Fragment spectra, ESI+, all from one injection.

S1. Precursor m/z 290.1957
227.1279 100 C12H19O4+ loss of C2H9NO
191.1066 46 C12H15O2+ loss of C2H13NO3
181.1226 35 C11H17O2+ loss of C3H11NO3
241.1436 30 C13H21O4+ loss of CH7NO
163.1119 29 C11H15O+ loss of C3H13NO4
209.1172 24 C12H17O3+ loss of C2H11NO2
242.2476 23
111.0441 20 C6H7O2+ loss of C8H21NO3
153.1275 16 C10H17O+ loss of C4H11NO4
109.1011 10 C8H13+ loss of C6H15NO5
Annotation: The ion is C14H28NO5+. Observed at 309 s.

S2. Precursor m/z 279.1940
95.0855 100 C7H11+ loss of C10H16O3
81.0701 92 C6H9+ loss of C11H18O3
279.1940 82 C17H27O3+ (precursor)
111.0441 74 C6H7O2+ loss of C11H20O
67.0545 55 C5H7+
109.1013 47 C8H13+ loss of C9H14O3
121.1012 42 C9H13+ loss of C8H14O3
93.0698 38 C7H9+ loss of C10H18O3
69.0702 30 C5H9+
107.0855 28 C8H11+ loss of C9H16O3
Annotation: The ion is C17H27O3+. Observed at 321 s.

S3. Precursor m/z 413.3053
253.1950 100 C19H25+ loss of C8H16O3
271.2051 59 C19H27O+ loss of C8H14O2
85.0648 42 C5H9O+
395.2955 33 C27H39O2+ loss of H2O
113.0596 25 C6H9O2+
95.0857 13 C7H11+
133.1011 12 C10H13+
171.1158 12
215.1801 12 C16H23+ loss of C11H18O3
145.1006 12 C11H13+
Annotation: The ion is C27H41O3+. Observed at 331 s.

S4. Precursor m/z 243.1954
95.0856 100 C7H11+ loss of C7H16O3
109.1012 74 C8H13+ loss of C6H14O3
81.0701 58 C6H9+ loss of C8H18O3
83.0857 54 C6H11+ loss of C8H16O3
123.1168 46 C9H15+ loss of C5H12O3
97.1012 45 C7H13+ loss of C7H14O3
189.1640 24 C14H21+ loss of 3 H2O
179.1797 22 C13H23+ loss of CH2O2 + H2O
69.0702 20 C5H9+ loss of C9H18O3
55.0548 18 C4H7+ loss of C10H20O3
Annotation: Likely formula C14H26O3 ([M+H]+, ion C14H27O3+). Likely class: Fatty Acyls. Observed at 332 s.
Chance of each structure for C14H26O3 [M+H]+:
  12% 13-keto myristic acid, CC(=O)CCCCCCCCCCCC(=O)O
  88% other

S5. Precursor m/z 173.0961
173.0961 100 C12H13O+ (precursor)
145.1012 34 C11H13+ loss of CO
150.0142 11
122.0192 8
149.9405 7
131.9298 6
131.0855 5 C10H11+ loss of C2H2O
117.0699 5 C9H9+ loss of C3H4O
90.9033 4
131.0491 4 C9H7O+ loss of C3H6
Annotation: The ion is C12H13O+. Observed at 352 s.

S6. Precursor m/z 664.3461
361.2736 100 C23H37O3+
86.0600 56 C4H8NO+
140.0709 52 C7H10NO2+
152.0703 40 C8H10NO2+
188.0920 36 C8H14NO4+
170.0814 32 C8H12NO3+
110.0601 30 C6H8NO+
93.0698 27 C7H9+
122.0601 27 C7H8NO+
119.0856 23 C9H11+
Annotation: Likely formula C31H54NO12P ([M+H]+, ion C31H55NO12P+). Observed at 352 s.
Chance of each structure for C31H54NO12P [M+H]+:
  14% CCCCCC=CCC=CCC=CCC=CCCCC(=O)OC(CO)COP(=O)(O)OCCNCC1(O)OCC(O)C(O)C1O (in silico)
  8% CCCCCC=CCC=CCC=CCC=CCCCC(=O)OCC(O)COP(=O)(O)OCCNCC1(O)OCC(O)C(O)C1O (in silico)
  78% other

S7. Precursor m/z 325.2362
325.2351 100 C19H33O4+ (precursor)
81.0700 36 C6H9+
95.0855 34 C7H11+
307.2256 32 C19H31O3+ loss of H2O
69.0702 31 C5H9+
93.0699 26 C7H9+
67.0546 23 C5H7+
71.0858 22 C5H11+
111.0441 21 C6H7O2+
83.0858 13 C6H11+
Annotation: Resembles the [M+H]+ spectrum of FA 18:3;O (m/z 295.2268); the precursor differs by +CH2O. Formula C19H32O4, [M+H]+. The link is tentative. Observed at 360 s.

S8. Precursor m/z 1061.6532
104.1070 100 C5H14NO+
483.2479 22
542.3215 17
86.0965 13 C5H12N+
146.9817 9 C2H5NaO4P+
184.0734 4
Annotation: The ion is C52H100N2NaO14P2+. Likely class: Glycerophospholipids. Observed at 363 s.

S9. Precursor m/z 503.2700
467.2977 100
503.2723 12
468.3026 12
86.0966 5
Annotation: Not annotated. Observed at 379 s.

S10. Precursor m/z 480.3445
104.1069 100 C5H14NO+
480.3460 72 C24H51NO6P+ (precursor)
339.2896 55 C21H39O3+ loss of C3H12NO3P
86.0965 46 C5H12N+
184.0733 41 C5H15NO4P+
124.9999 29 C2H6O4P+
181.0260 21 C5H10O5P+
240.0990 15 C8H19NO5P+
62.0604 14 C2H8NO+
81.0699 11 C6H9+
Annotation: Likely formula C24H50NO6P ([M+H]+, ion C24H51NO6P+). Likely class: Glycerophospholipids. Observed at 387 s.

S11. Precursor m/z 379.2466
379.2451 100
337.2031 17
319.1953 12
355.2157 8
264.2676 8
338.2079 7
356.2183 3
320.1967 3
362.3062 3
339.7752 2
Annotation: Unassigned. Observed at 392 s.

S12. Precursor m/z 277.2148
277.2142 100 C18H29O2+ (precursor)
93.0699 33 C7H9+ loss of C11H20O2
81.0701 25 C6H9+ loss of C12H20O2
91.0542 20 C7H7+ loss of C11H22O2
107.0857 19 C8H11+ loss of C10H18O2
121.1011 16 C9H13+ loss of C9H16O2
67.0546 15 C5H7+
135.1166 15 C10H15+ loss of C8H14O2
79.0544 14 C6H7+ loss of C12H22O2
259.2051 13 C18H27O+ loss of H2O
Annotation: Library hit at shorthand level: FA 18:4 | C18H28O2 | [M+H]+. The chain is known only by its carbons and double bonds. Class: fatty acid. Observed at 401 s.

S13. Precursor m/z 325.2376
293.2109 100 C18H29O3+ loss of CH4O
81.0701 40 C6H9+
95.0855 40 C7H11+
325.2371 39 C19H33O4+ (precursor)
97.1011 35 C7H13+
69.0702 33 C5H9+
67.0546 29 C5H7+
71.0858 29 C5H11+
109.1012 28 C8H13+
83.0858 28 C6H11+
Annotation: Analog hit: MG 16:1 | [M+H-H2O]+ | delta +13.9793 | +O -H2. That gives C19H33O4+. The formula is firmer than the structure. Observed at 415 s.

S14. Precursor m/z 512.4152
89.0598 100 C4H9O2+
133.0859 54 C6H13O3+
57.0704 25 C4H9+
71.0859 24 C5H11+
85.1013 21 C6H13+
177.1123 16 C8H17O4+
73.0651 6 C4H9O+
257.2470 6 C16H33O2+
130.0861 6
495.3897 5 C26H55O8+ loss of NH3
Annotation: The ion is C26H58NO8+. Likely class: Organooxygen compounds. Observed at 428 s.

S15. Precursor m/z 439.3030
439.3029 100 C23H44NaO6+ (precursor)
379.2815 24 C21H40NaO4+ loss of C2H4O2
319.1946 5
355.1783 5
337.2052 5
229.0370 4
186.0061 2
380.2859 2
175.0063 2
172.9745 1
Annotation: Likely formula C23H44O6 ([M+Na]+, ion C23H44NaO6+). Observed at 444 s.
Chance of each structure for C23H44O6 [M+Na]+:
  9% 2-O-[(3r)-3-(acetyloxy)octadecanoyl]-glycerol, CCCCCCCCCCCCCCCC(CC(=O)OC(CO)CO)OC(C)=O
  7% CC(=O)OC(CCCCCCCCCCCCC(C)C)CC(=O)OC(CO)CO
  4% 2,3-dihydroxypropyl 12-acetyloxyoctadecanoate, CCCCCCC(CCCCCCCCCCC(=O)OCC(O)CO)OC(C)=O
  80% other

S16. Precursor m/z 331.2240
331.2248 100 C19H32NaO3+ (precursor)
91.0545 12 C7H7+
240.2691 5
58.0656 4
131.0858 4 C10H11+
291.2306 2
119.0855 2 C9H11+
81.0699 2 C6H9+
299.2106 2
67.0546 2 C5H7+
Annotation: The ion is C19H32NaO3+. Another ion of the same compound would help confirm this. Observed at 450 s.

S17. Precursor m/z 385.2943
95.0856 100 C7H11+
57.0703 82 C4H9+
71.0858 79 C5H11+
92.0527 63
109.1014 54 C8H13+
69.0339 49 C4H5O+
85.1012 47 C6H13+
83.0857 47 C6H11+
81.0699 46 C6H9+
129.0548 28 C6H9O3+
Annotation: The ion is C22H41O5+. Observed at 497 s.
Chance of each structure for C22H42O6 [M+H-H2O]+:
  30% Span 40, CCCCCCCCCCCCCCCC(=O)OCC(O)C1OCC(O)C1O
  70% other

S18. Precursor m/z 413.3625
95.0854 100 C7H11+
81.0701 81 C6H9+
83.0856 64 C6H11+
97.1013 59 C7H13+
109.1011 55 C8H13+
377.3422 52
71.0857 48 C5H11+
67.0546 47 C5H7+
57.0703 47 C4H9+
135.1167 39 C10H15+
Annotation: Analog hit: MG 16:1 | [M+H]+ | delta +84.0939 | +C6H12. Likely C25H48O4, observed as [M+H]+. Probably C6H12 more (longer chain); the site is not known. The formula is firmer than the structure. Observed at 526 s.

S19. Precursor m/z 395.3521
81.0701 100 C6H9+
95.0854 97 C7H11+
83.0856 67 C6H11+
71.0859 64 C5H11+
109.1014 58 C8H13+
97.1013 58 C7H13+
57.0704 57 C4H9+
69.0703 56 C5H9+
67.0545 46 C5H7+
85.1013 37 C6H13+
Annotation: The ion is C25H47O3+. Likely class: Fatty Acyls. Observed at 526 s.

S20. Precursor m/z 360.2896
360.2892 100 C23H38NO2+ (precursor)
105.0698 15 C8H9+
57.0703 4 C4H9+
95.0853 4 C7H11+
91.0542 4 C7H7+
71.0856 4 C5H11+
81.0700 3 C6H9+
82.8851 2
80.9481 2
223.0908 2
Annotation: The ion is C23H38NO2+. Another ion of the same compound would help confirm this. Observed at 527 s.

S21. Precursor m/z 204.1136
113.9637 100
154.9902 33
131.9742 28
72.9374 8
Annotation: No confident match or formula. Observed at 550 s.

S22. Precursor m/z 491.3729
491.3726 100 C30H51O5+ (precursor)
95.0856 87 C7H11+
135.1167 83 C10H15+
163.1118 82 C11H15O+
121.1012 78 C9H13+
81.0701 78 C6H9+
93.0700 62 C7H9+
145.1013 61 C11H13+
455.3523 57
227.1280 52
Annotation: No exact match. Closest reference: Protopanaxatriol, CC(C)=CCCC(C)(O)C1CCC2(C)C1C(O)CC1C3(C)CCC(O)C(C)(C)C3C(O)CC12C ([M+H]+ 477.3938), shifted by +13.9793 (+O -H2). Ion C30H51O5+, neutral C30H50O5. The formula is firmer than the structure. Observed at 552 s.

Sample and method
Sample origin: Mus musculus
Instrument: Q Exactive
Study design: Mouse serum metabolomics comparing sleep-deprived mice with controls. Serum was collected at necropsy and analysed by untargeted LC-MS/MS in positive mode.
Preparation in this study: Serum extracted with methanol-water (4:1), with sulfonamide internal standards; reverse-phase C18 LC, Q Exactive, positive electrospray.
This injection: treatment: sleep deprivation; strain: C57BL/6N; method: C18 reverse phase, positive mode, Q Exactive; extract: methanol-water (4:1); material: serum
Dataset: ONR Primary - plasma
